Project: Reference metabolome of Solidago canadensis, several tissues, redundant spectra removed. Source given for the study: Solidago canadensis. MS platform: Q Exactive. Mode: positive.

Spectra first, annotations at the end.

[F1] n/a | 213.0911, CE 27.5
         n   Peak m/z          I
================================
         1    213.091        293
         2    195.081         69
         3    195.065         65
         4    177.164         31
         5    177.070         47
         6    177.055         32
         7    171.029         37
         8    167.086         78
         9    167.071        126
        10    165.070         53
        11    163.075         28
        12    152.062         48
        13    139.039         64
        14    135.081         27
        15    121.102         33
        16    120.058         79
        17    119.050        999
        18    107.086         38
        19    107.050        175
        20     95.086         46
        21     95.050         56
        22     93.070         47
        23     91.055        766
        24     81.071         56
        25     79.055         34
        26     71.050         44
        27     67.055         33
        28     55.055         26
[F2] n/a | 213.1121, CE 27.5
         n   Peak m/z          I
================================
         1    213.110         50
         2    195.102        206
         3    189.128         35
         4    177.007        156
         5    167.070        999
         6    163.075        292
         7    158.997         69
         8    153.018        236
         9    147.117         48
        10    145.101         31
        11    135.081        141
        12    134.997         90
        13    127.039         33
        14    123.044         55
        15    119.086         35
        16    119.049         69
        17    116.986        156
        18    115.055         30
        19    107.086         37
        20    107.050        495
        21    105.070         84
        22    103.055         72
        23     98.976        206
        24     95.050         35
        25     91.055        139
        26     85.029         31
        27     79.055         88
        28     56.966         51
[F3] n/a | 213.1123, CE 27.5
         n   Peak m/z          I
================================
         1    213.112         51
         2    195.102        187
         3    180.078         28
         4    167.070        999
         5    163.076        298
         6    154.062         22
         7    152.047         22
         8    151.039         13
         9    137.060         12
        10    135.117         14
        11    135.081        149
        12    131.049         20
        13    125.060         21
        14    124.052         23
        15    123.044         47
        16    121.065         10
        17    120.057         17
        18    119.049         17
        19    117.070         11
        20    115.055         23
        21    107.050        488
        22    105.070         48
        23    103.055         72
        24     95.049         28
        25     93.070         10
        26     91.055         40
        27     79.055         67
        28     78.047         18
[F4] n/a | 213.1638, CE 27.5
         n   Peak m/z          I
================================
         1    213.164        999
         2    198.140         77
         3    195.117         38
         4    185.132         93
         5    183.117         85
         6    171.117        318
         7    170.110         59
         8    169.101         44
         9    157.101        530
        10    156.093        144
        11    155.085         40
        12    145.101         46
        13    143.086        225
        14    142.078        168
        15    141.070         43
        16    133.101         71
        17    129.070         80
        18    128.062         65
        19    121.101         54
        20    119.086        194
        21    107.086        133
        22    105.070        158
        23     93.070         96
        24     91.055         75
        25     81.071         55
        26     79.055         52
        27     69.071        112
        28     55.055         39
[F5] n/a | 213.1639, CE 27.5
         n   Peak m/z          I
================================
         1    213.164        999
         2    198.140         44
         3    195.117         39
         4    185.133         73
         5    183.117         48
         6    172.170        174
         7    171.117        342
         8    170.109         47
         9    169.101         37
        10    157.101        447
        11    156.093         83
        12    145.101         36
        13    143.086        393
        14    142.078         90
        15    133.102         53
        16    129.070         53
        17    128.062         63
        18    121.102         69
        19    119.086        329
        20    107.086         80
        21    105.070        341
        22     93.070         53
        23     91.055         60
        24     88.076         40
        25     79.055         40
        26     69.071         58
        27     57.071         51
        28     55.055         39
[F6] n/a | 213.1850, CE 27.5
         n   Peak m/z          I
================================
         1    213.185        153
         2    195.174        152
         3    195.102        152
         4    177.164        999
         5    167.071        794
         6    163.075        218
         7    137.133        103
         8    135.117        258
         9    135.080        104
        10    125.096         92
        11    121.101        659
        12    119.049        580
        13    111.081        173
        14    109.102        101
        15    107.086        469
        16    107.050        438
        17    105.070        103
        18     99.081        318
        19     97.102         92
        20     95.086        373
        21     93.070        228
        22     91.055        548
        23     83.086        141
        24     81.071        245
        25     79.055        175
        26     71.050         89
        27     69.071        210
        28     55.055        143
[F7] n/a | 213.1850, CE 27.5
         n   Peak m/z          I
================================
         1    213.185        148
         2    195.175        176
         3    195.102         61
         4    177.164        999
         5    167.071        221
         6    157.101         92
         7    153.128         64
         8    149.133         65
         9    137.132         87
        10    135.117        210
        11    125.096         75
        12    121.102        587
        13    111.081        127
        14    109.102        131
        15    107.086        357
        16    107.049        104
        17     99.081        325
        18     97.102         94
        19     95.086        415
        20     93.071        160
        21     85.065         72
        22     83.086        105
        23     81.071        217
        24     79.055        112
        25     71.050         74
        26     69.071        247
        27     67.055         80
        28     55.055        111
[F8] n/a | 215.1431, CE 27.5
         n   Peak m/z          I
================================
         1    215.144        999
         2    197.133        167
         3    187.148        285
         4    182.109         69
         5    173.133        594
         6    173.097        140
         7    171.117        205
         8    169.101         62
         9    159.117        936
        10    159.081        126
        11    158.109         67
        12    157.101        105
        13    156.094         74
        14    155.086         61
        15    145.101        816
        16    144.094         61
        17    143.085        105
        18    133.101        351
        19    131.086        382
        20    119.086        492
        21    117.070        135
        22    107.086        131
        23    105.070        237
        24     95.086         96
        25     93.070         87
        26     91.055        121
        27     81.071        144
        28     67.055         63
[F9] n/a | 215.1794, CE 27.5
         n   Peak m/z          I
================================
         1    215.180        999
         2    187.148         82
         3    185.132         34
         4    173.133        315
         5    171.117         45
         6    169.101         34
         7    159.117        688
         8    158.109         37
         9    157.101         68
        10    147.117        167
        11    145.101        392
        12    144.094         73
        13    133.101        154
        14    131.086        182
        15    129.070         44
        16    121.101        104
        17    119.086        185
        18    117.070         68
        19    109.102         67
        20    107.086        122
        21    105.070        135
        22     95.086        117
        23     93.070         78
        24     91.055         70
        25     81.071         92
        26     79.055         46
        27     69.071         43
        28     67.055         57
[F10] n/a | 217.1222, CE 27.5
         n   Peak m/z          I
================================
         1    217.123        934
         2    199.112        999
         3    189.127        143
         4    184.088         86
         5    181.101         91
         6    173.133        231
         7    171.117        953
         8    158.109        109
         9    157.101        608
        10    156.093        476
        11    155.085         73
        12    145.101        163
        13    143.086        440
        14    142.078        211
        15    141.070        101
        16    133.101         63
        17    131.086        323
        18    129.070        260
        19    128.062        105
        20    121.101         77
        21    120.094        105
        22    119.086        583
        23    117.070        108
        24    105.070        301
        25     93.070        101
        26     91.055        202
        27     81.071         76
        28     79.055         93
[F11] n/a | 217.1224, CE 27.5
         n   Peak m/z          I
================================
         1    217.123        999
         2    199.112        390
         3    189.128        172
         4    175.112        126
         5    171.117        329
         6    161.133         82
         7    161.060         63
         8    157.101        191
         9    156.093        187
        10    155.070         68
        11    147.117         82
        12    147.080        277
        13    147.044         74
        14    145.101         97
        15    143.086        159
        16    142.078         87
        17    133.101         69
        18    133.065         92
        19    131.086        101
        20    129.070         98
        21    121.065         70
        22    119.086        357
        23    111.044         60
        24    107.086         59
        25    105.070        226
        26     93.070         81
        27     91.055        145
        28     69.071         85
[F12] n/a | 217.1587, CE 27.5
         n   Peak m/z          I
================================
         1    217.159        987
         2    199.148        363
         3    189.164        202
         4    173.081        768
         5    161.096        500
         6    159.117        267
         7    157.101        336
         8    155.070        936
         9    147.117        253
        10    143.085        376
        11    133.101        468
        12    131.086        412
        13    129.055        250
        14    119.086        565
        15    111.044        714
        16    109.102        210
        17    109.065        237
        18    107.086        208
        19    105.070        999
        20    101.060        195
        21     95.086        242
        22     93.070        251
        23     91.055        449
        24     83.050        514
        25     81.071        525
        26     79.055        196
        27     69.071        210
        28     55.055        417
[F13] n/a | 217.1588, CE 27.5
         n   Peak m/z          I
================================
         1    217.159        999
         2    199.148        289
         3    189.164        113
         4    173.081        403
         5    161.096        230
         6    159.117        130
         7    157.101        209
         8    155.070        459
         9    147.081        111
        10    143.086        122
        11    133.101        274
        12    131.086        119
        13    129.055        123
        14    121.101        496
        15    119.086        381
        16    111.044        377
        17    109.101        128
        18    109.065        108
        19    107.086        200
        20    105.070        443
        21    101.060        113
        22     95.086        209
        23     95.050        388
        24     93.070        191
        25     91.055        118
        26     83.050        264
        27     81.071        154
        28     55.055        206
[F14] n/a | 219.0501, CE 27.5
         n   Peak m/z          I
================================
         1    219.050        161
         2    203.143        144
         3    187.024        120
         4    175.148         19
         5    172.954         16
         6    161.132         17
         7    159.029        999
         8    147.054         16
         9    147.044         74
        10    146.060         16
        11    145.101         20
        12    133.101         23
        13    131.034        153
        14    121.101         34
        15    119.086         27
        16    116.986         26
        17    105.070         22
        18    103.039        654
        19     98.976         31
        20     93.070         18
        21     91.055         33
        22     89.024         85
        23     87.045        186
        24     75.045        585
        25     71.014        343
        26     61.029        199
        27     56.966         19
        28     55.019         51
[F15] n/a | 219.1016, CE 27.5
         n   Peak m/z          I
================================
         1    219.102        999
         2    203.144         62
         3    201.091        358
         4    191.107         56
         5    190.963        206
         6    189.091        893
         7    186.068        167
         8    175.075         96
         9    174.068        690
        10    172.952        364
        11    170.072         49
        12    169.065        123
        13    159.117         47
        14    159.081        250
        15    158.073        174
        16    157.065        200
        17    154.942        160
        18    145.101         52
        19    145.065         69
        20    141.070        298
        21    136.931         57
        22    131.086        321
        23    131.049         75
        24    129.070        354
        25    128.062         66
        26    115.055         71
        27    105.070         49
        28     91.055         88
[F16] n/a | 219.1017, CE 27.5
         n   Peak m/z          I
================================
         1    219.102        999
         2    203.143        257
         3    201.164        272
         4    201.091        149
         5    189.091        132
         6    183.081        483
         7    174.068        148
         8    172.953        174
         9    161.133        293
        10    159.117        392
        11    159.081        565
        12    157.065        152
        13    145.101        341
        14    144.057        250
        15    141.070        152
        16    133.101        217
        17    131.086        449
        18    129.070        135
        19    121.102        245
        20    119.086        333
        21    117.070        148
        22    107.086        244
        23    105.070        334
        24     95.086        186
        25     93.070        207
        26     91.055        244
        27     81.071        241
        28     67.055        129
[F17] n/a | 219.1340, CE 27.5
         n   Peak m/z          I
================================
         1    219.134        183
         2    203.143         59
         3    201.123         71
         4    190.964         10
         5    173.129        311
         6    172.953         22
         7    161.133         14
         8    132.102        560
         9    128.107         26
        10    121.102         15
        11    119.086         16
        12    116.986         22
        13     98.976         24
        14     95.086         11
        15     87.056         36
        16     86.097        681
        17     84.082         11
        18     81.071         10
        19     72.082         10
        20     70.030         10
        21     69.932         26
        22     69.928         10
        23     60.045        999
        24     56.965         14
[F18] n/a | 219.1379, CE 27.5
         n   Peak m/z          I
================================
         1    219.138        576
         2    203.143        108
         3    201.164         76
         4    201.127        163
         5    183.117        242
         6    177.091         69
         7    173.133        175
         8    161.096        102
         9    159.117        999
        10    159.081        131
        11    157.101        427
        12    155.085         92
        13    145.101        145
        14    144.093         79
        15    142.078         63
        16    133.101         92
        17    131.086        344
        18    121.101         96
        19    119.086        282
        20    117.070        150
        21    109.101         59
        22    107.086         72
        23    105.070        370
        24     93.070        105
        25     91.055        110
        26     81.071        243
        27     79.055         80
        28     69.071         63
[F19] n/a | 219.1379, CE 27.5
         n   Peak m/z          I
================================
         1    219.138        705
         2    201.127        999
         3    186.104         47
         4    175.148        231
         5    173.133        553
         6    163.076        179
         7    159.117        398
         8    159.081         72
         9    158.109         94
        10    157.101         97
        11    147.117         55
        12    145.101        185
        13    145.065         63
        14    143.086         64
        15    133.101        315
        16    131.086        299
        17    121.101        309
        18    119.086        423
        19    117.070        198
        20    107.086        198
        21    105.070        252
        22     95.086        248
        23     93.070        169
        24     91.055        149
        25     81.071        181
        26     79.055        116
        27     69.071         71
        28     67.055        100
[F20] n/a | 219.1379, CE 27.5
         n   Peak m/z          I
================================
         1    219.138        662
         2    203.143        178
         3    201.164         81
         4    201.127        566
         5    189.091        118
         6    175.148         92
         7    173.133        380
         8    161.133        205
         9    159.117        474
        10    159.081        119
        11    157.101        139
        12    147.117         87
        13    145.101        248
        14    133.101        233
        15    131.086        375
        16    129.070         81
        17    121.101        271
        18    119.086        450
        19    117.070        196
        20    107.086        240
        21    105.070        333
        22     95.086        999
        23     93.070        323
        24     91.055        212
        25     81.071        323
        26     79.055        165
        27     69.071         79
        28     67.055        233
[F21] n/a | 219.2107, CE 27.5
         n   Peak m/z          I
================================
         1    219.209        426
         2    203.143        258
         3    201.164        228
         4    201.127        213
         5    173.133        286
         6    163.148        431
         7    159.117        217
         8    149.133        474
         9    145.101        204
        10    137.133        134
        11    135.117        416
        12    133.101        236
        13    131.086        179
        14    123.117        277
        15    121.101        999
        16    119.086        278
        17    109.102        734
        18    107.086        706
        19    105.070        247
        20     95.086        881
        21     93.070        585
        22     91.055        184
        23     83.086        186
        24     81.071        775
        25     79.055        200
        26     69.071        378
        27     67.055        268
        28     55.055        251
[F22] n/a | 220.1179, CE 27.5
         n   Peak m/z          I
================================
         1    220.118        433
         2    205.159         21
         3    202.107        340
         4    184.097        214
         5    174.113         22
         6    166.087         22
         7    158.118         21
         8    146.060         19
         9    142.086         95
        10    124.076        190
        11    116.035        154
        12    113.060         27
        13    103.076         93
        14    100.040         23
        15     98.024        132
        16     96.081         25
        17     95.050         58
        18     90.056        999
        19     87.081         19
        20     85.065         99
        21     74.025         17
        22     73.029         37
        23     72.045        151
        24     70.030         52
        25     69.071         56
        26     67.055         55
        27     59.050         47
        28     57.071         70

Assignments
F1 (213.0911): The ion is C14H13O2+. Likely class: Stilbenes. Confidence 1.00.
Fragment ions: 213.091 C14H13O2+ precursor | 195.081 C14H11O+ | 177.070 C14H9+ | 167.086 C13H11+ | 165.070 C13H9+ | 119.050 C8H7O+ | 107.050 C7H7O+ | 95.050 C6H7O+ | 93.070 C7H9+ | 91.055 C7H7+ | 81.071 C6H9+ | 71.050 C4H7O+
F2 (213.1121): The ion is C11H17O4+. Likely class: Phenols.
Fragment ions: 213.110 C11H17O4+ precursor | 195.102 C11H15O3+ | 167.070 C9H11O3+ | 163.075 C10H11O2+ | 135.081 C9H11O+ | 123.044 C7H7O2+ | 119.049 C8H7O+ | 107.050 C7H7O+ | 105.070 C8H9+ | 103.055 C8H7+ | 91.055 C7H7+ | 79.055 C6H7+
F3 (213.1123): The ion is C11H17O4+. Likely class: Phenols. Confidence 1.00.
Fragment ions: 213.112 C11H17O4+ precursor | 195.102 C11H15O3+ | 167.070 C9H11O3+ | 163.076 C10H11O2+ | 135.081 C9H11O+ | 123.044 C7H7O2+ | 107.050 C7H7O+ | 105.070 C8H9+ | 103.055 C8H7+ | 91.055 C7H7+ | 79.055 C6H7+
F4 (213.1638): The ion is C16H21+. Confidence 1.00.
Fragment ions: 213.164 C16H21+ precursor | 198.140 C15H18+• | 185.132 C14H17+ | 183.117 C14H15+ | 171.117 C13H15+ | 170.110 C13H14+• | 169.101 C13H13+ | 157.101 C12H13+ | 156.093 C12H12+• | 155.085 C12H11+ | 145.101 C11H13+ | 143.086 C11H11+ | 142.078 C11H10+• | 141.070 C11H9+ | 133.101 C10H13+ | 129.070 C10H9+ | 128.062 C10H8+• | 121.101 C9H13+ | 119.086 C9H11+ | 107.086 C8H11+ | 105.070 C8H9+ | 93.070 C7H9+ | 91.055 C7H7+ | 81.071 C6H9+ | 79.055 C6H7+ | 69.071 C5H9+ | 55.055 C4H7+
F5 (213.1639): The ion is C16H21+. Confidence 1.00.
Fragment ions: 213.164 C16H21+ precursor | 185.133 C14H17+ | 183.117 C14H15+ | 171.117 C13H15+ | 170.109 C13H14+• | 169.101 C13H13+ | 157.101 C12H13+ | 156.093 C12H12+• | 145.101 C11H13+ | 143.086 C11H11+ | 142.078 C11H10+• | 133.102 C10H13+ | 129.070 C10H9+ | 128.062 C10H8+• | 121.102 C9H13+ | 119.086 C9H11+ | 107.086 C8H11+ | 105.070 C8H9+ | 93.070 C7H9+ | 91.055 C7H7+ | 79.055 C6H7+ | 69.071 C5H9+ | 57.071 C4H9+ | 55.055 C4H7+
F6 (213.1850): Ion C13H25O2+, likely [M+H]+ of C13H24O2; structure open.
Fragment ions: 213.185 C13H25O2+ precursor | 195.174 C13H23O+ | 177.164 C13H21+ | 137.133 C10H17+ | 135.117 C10H15+ | 125.096 C8H13O+ | 111.081 C7H11O+ | 109.102 C8H13+ | 107.086 C8H11+ | 105.070 C8H9+ | 99.081 C6H11O+ | 97.102 C7H13+ | 95.086 C7H11+ | 93.070 C7H9+ | 91.055 C7H7+ | 83.086 C6H11+ | 81.071 C6H9+ | 79.055 C6H7+ | 71.050 C4H7O+ | 69.071 C5H9+ | 55.055 C4H7+
F7 (213.1850): The ion is C13H25O2+.
Fragment ions: 213.185 C13H25O2+ precursor | 195.175 C13H23O+ | 177.164 C13H21+ | 153.128 C10H17O+ | 149.133 C11H17+ | 137.132 C10H17+ | 135.117 C10H15+ | 125.096 C8H13O+ | 111.081 C7H11O+ | 109.102 C8H13+ | 107.086 C8H11+ | 99.081 C6H11O+ | 97.102 C7H13+ | 95.086 C7H11+ | 93.071 C7H9+ | 85.065 C5H9O+ | 83.086 C6H11+ | 81.071 C6H9+ | 79.055 C6H7+ | 71.050 C4H7O+ | 69.071 C5H9+ | 67.055 C5H7+ | 55.055 C4H7+
F8 (215.1431): The ion is C15H19O+. Confidence 1.00.
Fragment ions: 215.144 C15H19O+ precursor | 197.133 C15H17+ | 187.148 C14H19+ | 173.133 C13H17+ | 173.097 C12H13O+ | 171.117 C13H15+ | 169.101 C13H13+ | 159.117 C12H15+ | 159.081 C11H11O+ | 157.101 C12H13+ | 155.086 C12H11+ | 145.101 C11H13+ | 143.085 C11H11+ | 133.101 C10H13+ | 131.086 C10H11+ | 119.086 C9H11+ | 117.070 C9H9+ | 107.086 C8H11+ | 105.070 C8H9+ | 95.086 C7H11+ | 93.070 C7H9+ | 91.055 C7H7+ | 81.071 C6H9+ | 67.055 C5H7+
F9 (215.1794): The ion is C16H23+. Confidence 1.00.
Fragment ions: 215.180 C16H23+ precursor | 187.148 C14H19+ | 185.132 C14H17+ | 173.133 C13H17+ | 171.117 C13H15+ | 159.117 C12H15+ | 157.101 C12H13+ | 147.117 C11H15+ | 145.101 C11H13+ | 144.094 C11H12+• | 133.101 C10H13+ | 131.086 C10H11+ | 129.070 C10H9+ | 121.101 C9H13+ | 119.086 C9H11+ | 117.070 C9H9+ | 109.102 C8H13+ | 107.086 C8H11+ | 105.070 C8H9+ | 95.086 C7H11+ | 93.070 C7H9+ | 91.055 C7H7+ | 81.071 C6H9+ | 79.055 C6H7+ | 69.071 C5H9+ | 67.055 C5H7+
F10 (217.1222): The ion is C14H17O2+. Confidence 1.00.
Fragment ions: 217.123 C14H17O2+ precursor | 199.112 C14H15O+ | 189.127 C13H17O+ | 181.101 C14H13+ | 173.133 C13H17+ | 171.117 C13H15+ | 158.109 C12H14+• | 157.101 C12H13+ | 156.093 C12H12+• | 155.085 C12H11+ | 145.101 C11H13+ | 143.086 C11H11+ | 142.078 C11H10+• | 141.070 C11H9+ | 133.101 C10H13+ | 131.086 C10H11+ | 129.070 C10H9+ | 128.062 C10H8+• | 121.101 C9H13+ | 120.094 C9H12+• | 119.086 C9H11+ | 117.070 C9H9+ | 105.070 C8H9+ | 93.070 C7H9+ | 91.055 C7H7+ | 81.071 C6H9+ | 79.055 C6H7+
F11 (217.1224): The ion is C14H17O2+.
Fragment ions: 217.123 C14H17O2+ precursor | 199.112 C14H15O+ | 189.128 C13H17O+ | 175.112 C12H15O+ | 171.117 C13H15+ | 161.133 C12H17+ | 161.060 C10H9O2+ | 157.101 C12H13+ | 156.093 C12H12+• | 147.117 C11H15+ | 147.080 C10H11O+ | 147.044 C9H7O2+ | 145.101 C11H13+ | 143.086 C11H11+ | 142.078 C11H10+• | 133.101 C10H13+ | 133.065 C9H9O+ | 131.086 C10H11+ | 129.070 C10H9+ | 121.065 C8H9O+ | 119.086 C9H11+ | 111.044 C6H7O2+ | 107.086 C8H11+ | 105.070 C8H9+ | 93.070 C7H9+ | 91.055 C7H7+ | 69.071 C5H9+
F12 (217.1587): The ion is C15H21O+. Confidence 0.99.
Fragment ions: 217.159 C15H21O+ precursor | 199.148 C15H19+ | 189.164 C14H21+ | 161.096 C11H13O+ | 159.117 C12H15+ | 157.101 C12H13+ | 147.117 C11H15+ | 143.085 C11H11+ | 133.101 C10H13+ | 131.086 C10H11+ | 119.086 C9H11+ | 109.102 C8H13+ | 109.065 C7H9O+ | 107.086 C8H11+ | 105.070 C8H9+ | 95.086 C7H11+ | 93.070 C7H9+ | 91.055 C7H7+ | 83.050 C5H7O+ | 81.071 C6H9+ | 79.055 C6H7+ | 69.071 C5H9+ | 55.055 C4H7+
F13 (217.1588): The ion is C15H21O+.
Fragment ions: 217.159 C15H21O+ precursor | 199.148 C15H19+ | 189.164 C14H21+ | 161.096 C11H13O+ | 159.117 C12H15+ | 157.101 C12H13+ | 147.081 C10H11O+ | 143.086 C11H11+ | 133.101 C10H13+ | 131.086 C10H11+ | 121.101 C9H13+ | 119.086 C9H11+ | 109.101 C8H13+ | 109.065 C7H9O+ | 107.086 C8H11+ | 105.070 C8H9+ | 95.086 C7H11+ | 95.050 C6H7O+ | 93.070 C7H9+ | 91.055 C7H7+ | 83.050 C5H7O+ | 81.071 C6H9+ | 55.055 C4H7+
F14 (219.0501): Ion C8H11O7+, likely [M+H]+ of C8H10O7; structure open.
Fragment ions: 219.050 C8H11O7+ precursor | 187.024 C7H7O6+ | 159.029 C6H7O5+ | 131.034 C5H7O4+ | 103.039 C4H7O3+ | 89.024 C3H5O3+ | 87.045 C4H7O2+ | 75.045 C3H7O2+ | 71.014 C3H3O2+ | 61.029 C2H5O2+ | 55.019 C3H3O+
F15 (219.1016): The ion is C13H15O3+. Confidence 1.00.
Fragment ions: 219.102 C13H15O3+ precursor | 201.091 C13H13O2+ | 191.107 C12H15O2+ | 189.091 C12H13O2+ | 186.068 C12H10O2+• | 175.075 C11H11O2+ | 174.068 C11H10O2+• | 169.065 C12H9O+ | 159.081 C11H11O+ | 158.073 C11H10O+• | 157.065 C11H9O+ | 145.101 C11H13+ | 145.065 C10H9O+ | 141.070 C11H9+ | 131.086 C10H11+ | 131.049 C9H7O+ | 129.070 C10H9+ | 115.055 C9H7+ | 105.070 C8H9+ | 91.055 C7H7+
F16 (219.1017): The ion is C13H15O3+.
Fragment ions: 219.102 C13H15O3+ precursor | 201.091 C13H13O2+ | 189.091 C12H13O2+ | 183.081 C13H11O+ | 174.068 C11H10O2+• | 159.081 C11H11O+ | 157.065 C11H9O+ | 145.101 C11H13+ | 144.057 C10H8O+• | 141.070 C11H9+ | 133.101 C10H13+ | 131.086 C10H11+ | 129.070 C10H9+ | 121.102 C9H13+ | 119.086 C9H11+ | 117.070 C9H9+ | 107.086 C8H11+ | 105.070 C8H9+ | 95.086 C7H11+ | 93.070 C7H9+ | 91.055 C7H7+ | 81.071 C6H9+ | 67.055 C5H7+
F17 (219.1340): Serylleucine, C9H18N2O4, [M+H]+, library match (level 2). SMILES CC(C)CC(NC(=O)C(N)CO)C(=O)O A positional isomer or stereoisomer could give the same spectrum.
Fragment ions: 219.134 C9H19N2O4+ precursor | 201.123 C9H17N2O3+ | 173.129 C8H17N2O2+ | 132.102 C6H14NO2+ | 128.107 C7H14NO+ | 87.056 C3H7N2O+ | 86.097 C5H12N+ | 72.082 C4H10N+ | 70.030 C3H4NO+ | 60.045 C2H6NO+
F18 (219.1379): The ion is C14H19O2+. Confidence 1.00.
Fragment ions: 219.138 C14H19O2+ precursor | 201.127 C14H17O+ | 183.117 C14H15+ | 177.091 C11H13O2+ | 173.133 C13H17+ | 161.096 C11H13O+ | 159.117 C12H15+ | 159.081 C11H11O+ | 157.101 C12H13+ | 155.085 C12H11+ | 145.101 C11H13+ | 133.101 C10H13+ | 131.086 C10H11+ | 121.101 C9H13+ | 119.086 C9H11+ | 117.070 C9H9+ | 109.101 C8H13+ | 107.086 C8H11+ | 105.070 C8H9+ | 93.070 C7H9+ | 91.055 C7H7+ | 81.071 C6H9+ | 79.055 C6H7+ | 69.071 C5H9+
F19 (219.1379): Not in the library, but it fragments like 8a-methyl-3,5-dimethylidene-dodecahydronaphtho[2,3-b]furan-2-one (C=C1C(=O)OC2CC3(C)CCCC(=C)C3CC12) offset by -14.0157 = -CH2. So [M+H]+ of C14H18O2. Most simply one CH2 fewer (demethylated form or lower homolog), position undetermined. Treat the relationship as a lead only.
Fragment ions: 219.138 C14H19O2+ precursor | 201.127 C14H17O+ | 173.133 C13H17+ | 163.076 C10H11O2+ | 159.117 C12H15+ | 159.081 C11H11O+ | 157.101 C12H13+ | 147.117 C11H15+ | 145.101 C11H13+ | 145.065 C10H9O+ | 143.086 C11H11+ | 133.101 C10H13+ | 131.086 C10H11+ | 121.101 C9H13+ | 119.086 C9H11+ | 117.070 C9H9+ | 107.086 C8H11+ | 105.070 C8H9+ | 95.086 C7H11+ | 93.070 C7H9+ | 91.055 C7H7+ | 81.071 C6H9+ | 79.055 C6H7+ | 69.071 C5H9+ | 67.055 C5H7+
F20 (219.1379): The ion is C14H19O2+.
Fragment ions: 219.138 C14H19O2+ precursor | 201.127 C14H17O+ | 189.091 C12H13O2+ | 175.148 C13H19+ | 173.133 C13H17+ | 161.133 C12H17+ | 159.117 C12H15+ | 159.081 C11H11O+ | 157.101 C12H13+ | 147.117 C11H15+ | 145.101 C11H13+ | 133.101 C10H13+ | 131.086 C10H11+ | 129.070 C10H9+ | 121.101 C9H13+ | 119.086 C9H11+ | 117.070 C9H9+ | 107.086 C8H11+ | 105.070 C8H9+ | 95.086 C7H11+ | 93.070 C7H9+ | 91.055 C7H7+ | 81.071 C6H9+ | 79.055 C6H7+ | 69.071 C5H9+ | 67.055 C5H7+
F21 (219.2107): The ion is C16H27+.
Fragment ions: 219.209 C16H27+ precursor | 163.148 C12H19+ | 149.133 C11H17+ | 137.133 C10H17+ | 135.117 C10H15+ | 133.101 C10H13+ | 123.117 C9H15+ | 121.101 C9H13+ | 119.086 C9H11+ | 109.102 C8H13+ | 107.086 C8H11+ | 105.070 C8H9+ | 95.086 C7H11+ | 93.070 C7H9+ | 91.055 C7H7+ | 83.086 C6H11+ | 81.071 C6H9+ | 79.055 C6H7+ | 69.071 C5H9+ | 67.055 C5H7+ | 55.055 C4H7+
F22 (220.1179): [M+H]+, C9H17NO5, CC(C)(CO)C(O)C(=O)NCCC(=O)O, pantothenic acid [level 2]. (Organooxygen compounds).
Fragment ions: 220.118 C9H18NO5+ precursor | 202.107 C9H16NO4+ | 184.097 C9H14NO3+ | 174.113 C8H16NO3+ | 166.087 C9H12NO2+ | 142.086 C7H12NO2+ | 124.076 C7H10NO+ | 116.035 C4H6NO3+ (piece *C(=O)NCCC(=O)O) | 113.060 C6H9O2+ | 103.076 C5H11O2+ (piece *C(O)C(C)(C)CO) | 100.040 C4H6NO2+ | 98.024 C4H4NO2+ | 96.081 C6H10N+ | 95.050 C6H7O+ | 90.056 C3H8NO2+ | 87.081 C5H11O+ | 85.065 C5H9O+ | 74.025 C2H4NO2+ | 73.029 C3H5O2+ | 72.045 C3H6NO+ | 70.030 C3H4NO+ | 69.071 C5H9+ | 67.055 C5H7+ | 59.050 C3H7O+ | 57.071 C4H9+
